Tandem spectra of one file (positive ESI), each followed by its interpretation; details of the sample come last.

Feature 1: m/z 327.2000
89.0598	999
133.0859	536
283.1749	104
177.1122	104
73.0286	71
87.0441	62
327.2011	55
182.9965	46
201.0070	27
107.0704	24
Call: Ion formula C14H31O8+; adduct and structure open. May be an in-source fragment. Retention time: 531 s.
Annotated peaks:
- 73.0286 C3H5O2+
- 87.0441 C4H7O2+
- 89.0598 C4H9O2+
- 177.1122 C8H17O4+
- 283.1749 C12H27O7+ loss of C2H4O
- 327.2011 C14H31O8+ precursor

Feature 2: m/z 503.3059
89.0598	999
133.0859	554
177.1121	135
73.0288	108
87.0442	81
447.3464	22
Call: Level 2: undecaethylene glycol | C22H46O12 | [M+H]+ | OCCOCCOCCOCCOCCOCCOCCOCCOCCOCCOCCO. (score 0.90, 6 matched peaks). Retention time: 532 s.
Annotated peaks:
- 87.0442 C4H7O2+
- 89.0598 C4H9O2+ from *CCOCCO
- 177.1121 C8H17O4+ from *CCOCCOCCOCCO

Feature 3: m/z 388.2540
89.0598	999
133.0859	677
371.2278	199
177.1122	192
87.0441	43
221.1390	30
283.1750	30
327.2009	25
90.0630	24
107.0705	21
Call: [M+NH4]+ of C16H34O9: Octaethylene glycol, OCCOCCOCCOCCOCCOCCOCCOCCO. Retention time: 531 s.
Possible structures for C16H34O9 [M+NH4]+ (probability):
- Octaethylene glycol, OCCOCCOCCOCCOCCOCCOCCOCCO: 91%
- none of these: 9%
Annotated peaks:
- 87.0441 C4H7O2+
- 89.0598 C4H9O2+ from *CCOCCO
- 177.1122 C8H17O4+ from *CCOCCOCCOCCO
- 371.2278 C16H35O9+ loss of NH3

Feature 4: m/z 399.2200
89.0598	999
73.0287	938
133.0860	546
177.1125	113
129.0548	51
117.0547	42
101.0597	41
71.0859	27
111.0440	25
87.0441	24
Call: Ion C17H35O10+, likely [M+H]+ of C17H34O10; structure open. Retention time: 527 s.
Possible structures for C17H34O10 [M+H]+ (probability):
- O=COCCOCCOCCOCCOCCOCCOCCOCCO (in silico): 17%
- O=C(O)CCOCCOCCOCCOCCOCCOCCOCCO: 15%
- none of these: 68%
Annotated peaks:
- 73.0287 C3H5O2+
- 89.0598 C4H9O2+
- 101.0597 C5H9O2+
- 117.0547 C5H9O3+
- 129.0548 C6H9O3+
- 177.1125 C8H17O4+

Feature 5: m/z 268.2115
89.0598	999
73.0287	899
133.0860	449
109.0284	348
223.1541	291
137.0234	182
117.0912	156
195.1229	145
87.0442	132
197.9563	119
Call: Ion C12H30NO5+, likely [M+NH4]+ of C12H26O5; structure open. Class: Organooxygen compounds. Retention time: 528 s.
Annotated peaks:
- 73.0287 C3H5O2+
- 87.0442 C4H7O2+
- 89.0598 C4H9O2+
- 117.0912 C6H13O2+
- 195.1229 C8H19O5+ loss of C4H11N
- 223.1541 C10H23O5+ loss of C2H7N

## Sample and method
Source given for the study: environmental samples
Instrument: Q Exactive
Preparation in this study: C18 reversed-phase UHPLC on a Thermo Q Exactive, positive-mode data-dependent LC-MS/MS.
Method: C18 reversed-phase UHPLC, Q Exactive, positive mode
Data set: EMP 500 Metabolomics
